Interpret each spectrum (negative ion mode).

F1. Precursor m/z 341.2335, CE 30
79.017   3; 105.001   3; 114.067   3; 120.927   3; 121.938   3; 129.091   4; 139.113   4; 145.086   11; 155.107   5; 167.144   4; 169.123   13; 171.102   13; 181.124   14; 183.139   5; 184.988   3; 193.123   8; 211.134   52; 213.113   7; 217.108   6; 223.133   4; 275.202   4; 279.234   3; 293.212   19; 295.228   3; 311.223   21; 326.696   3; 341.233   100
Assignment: Ion formula C19H33O5-; adduct and structure open. (p = 0.99). Eluted at 1.3 min.
Peak assignments: 129.091 C7H13O2- | 139.113 C9H15O- | 145.086 C7H13O3- | 155.107 C9H15O2- | 167.144 C11H19O- | 169.123 C10H17O2- | 171.102 C9H15O3- | 181.124 C11H17O2- | 183.139 C11H19O2- | 193.123 C12H17O2- | 211.134 C12H19O3- | 213.113 C11H17O4- | 217.108 C10H17O5- | 223.133 C13H19O3- | 275.202 C18H27O2- | 279.234 C18H31O2- | 293.212 C18H29O3- | 295.228 C18H31O3- | 311.223 C18H31O4- | 341.233 precursor

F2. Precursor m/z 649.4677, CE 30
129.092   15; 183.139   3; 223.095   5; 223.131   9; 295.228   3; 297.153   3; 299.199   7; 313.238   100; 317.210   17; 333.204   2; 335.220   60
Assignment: Ion formula C36H66NaO8-; adduct and structure open. Another ion of the same compound would help confirm this. (p = 0.97). Eluted at 1.3 min.
Peak assignments: 129.092 C7H13O2- | 223.095 C10H16NaO4- | 223.131 C11H20NaO3- | 299.199 C18H28NaO2- | 313.238 C18H33O4- | 317.210 C18H30NaO3-

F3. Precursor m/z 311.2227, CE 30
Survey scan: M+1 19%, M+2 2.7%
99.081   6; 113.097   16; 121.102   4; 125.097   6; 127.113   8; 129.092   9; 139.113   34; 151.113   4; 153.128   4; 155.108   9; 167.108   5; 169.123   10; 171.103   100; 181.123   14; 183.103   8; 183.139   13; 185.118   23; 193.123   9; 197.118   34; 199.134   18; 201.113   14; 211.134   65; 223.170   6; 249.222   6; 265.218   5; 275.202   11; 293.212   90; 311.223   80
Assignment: Ion formula C18H31O4-; adduct and structure open. (p = 1.00). Eluted at 1.4 min.
Peak assignments: 99.081 C6H11O- | 113.097 C7H13O- | 121.102 C9H13- | 125.097 C8H13O- | 127.113 C8H15O- | 129.092 C7H13O2- | 139.113 C9H15O- | 151.113 C10H15O- | 155.108 C9H15O2- | 167.108 C10H15O2- | 169.123 C10H17O2- | 171.103 C9H15O3- | 181.123 C11H17O2- | 183.103 C10H15O3- | 183.139 C11H19O2- | 185.118 C10H17O3- | 193.123 C12H17O2- | 197.118 C11H17O3- | 199.134 C11H19O3- | 201.113 C10H17O4- | 211.134 C12H19O3- | 223.170 C14H23O2- | 249.222 C17H29O- | 265.218 C17H29O2- | 275.202 C18H27O2- | 293.212 C18H29O3- | 311.223 precursor

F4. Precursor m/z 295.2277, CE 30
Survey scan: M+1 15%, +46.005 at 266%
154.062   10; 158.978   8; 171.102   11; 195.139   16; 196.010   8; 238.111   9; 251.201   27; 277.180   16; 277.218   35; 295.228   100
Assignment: Ion formula C18H31O3-; adduct and structure open. Class: Fatty Acyls. (p = 1.00). Eluted at 1.4 min.
Peak assignments: 171.102 C9H15O3- | 195.139 C12H19O2- | 251.201 C16H27O2- | 277.218 C18H29O2- | 295.228 precursor

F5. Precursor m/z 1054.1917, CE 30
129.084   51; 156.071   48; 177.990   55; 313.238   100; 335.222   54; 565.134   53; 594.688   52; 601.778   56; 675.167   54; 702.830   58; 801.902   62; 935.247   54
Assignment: Unknown. Eluted at 1.4 min.

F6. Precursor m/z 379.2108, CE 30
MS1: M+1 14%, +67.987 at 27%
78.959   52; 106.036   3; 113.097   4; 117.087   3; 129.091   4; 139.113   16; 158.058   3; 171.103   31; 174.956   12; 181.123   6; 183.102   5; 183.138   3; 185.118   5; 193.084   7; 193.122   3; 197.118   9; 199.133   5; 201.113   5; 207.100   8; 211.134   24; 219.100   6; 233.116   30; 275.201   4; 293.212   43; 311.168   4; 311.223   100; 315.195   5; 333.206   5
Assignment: Ion formula C19H32NaO6-; adduct and structure open. Another ion of the same compound would help confirm this. (p = 0.98). Eluted at 1.4 min.
Peak assignments: 139.113 C9H15O- | 171.103 C9H15O3- | 181.123 C11H17O2- | 183.102 C10H15O3- | 185.118 C10H17O3- | 193.084 C9H14NaO3- | 197.118 C11H17O3- | 199.133 C11H19O3- | 201.113 C10H17O4- | 207.100 C10H16NaO3- | 211.134 C12H19O3- | 219.100 C11H16NaO3- | 233.116 C12H18NaO3- | 293.212 C18H29O3- | 311.223 C18H31O4- | 315.195 C18H28NaO3- | 333.206 C18H30NaO4-

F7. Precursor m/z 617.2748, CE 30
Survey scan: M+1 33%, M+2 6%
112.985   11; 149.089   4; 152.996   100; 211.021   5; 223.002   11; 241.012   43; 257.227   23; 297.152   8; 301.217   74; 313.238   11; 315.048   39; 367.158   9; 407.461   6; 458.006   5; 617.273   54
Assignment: lysophosphatidylinositol; LPI 20:5; C29H47O12P; [M-H]-. Eluted at 1.4 min.
Peak assignments: 152.996 C3H6O5P- | 223.002 C6H8O7P- | 241.012 C6H10O8P- | 257.227 C19H29- | 301.217 C20H29O2- | 313.238 C18H33O4- | 315.048 C9H16O10P- | 617.273 precursor

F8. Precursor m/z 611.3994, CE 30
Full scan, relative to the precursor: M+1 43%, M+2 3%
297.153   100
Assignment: No confident match or formula. Eluted at 1.4 min.

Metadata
Species: Helicoverpa armigera
MS platform: Thermo Fusion Tribrid Orbitrap
Material: whole larvae
Method: negative mode
Treatment: artificial diet (control)
Medium: artificial diet
Time: late response (48 h)
This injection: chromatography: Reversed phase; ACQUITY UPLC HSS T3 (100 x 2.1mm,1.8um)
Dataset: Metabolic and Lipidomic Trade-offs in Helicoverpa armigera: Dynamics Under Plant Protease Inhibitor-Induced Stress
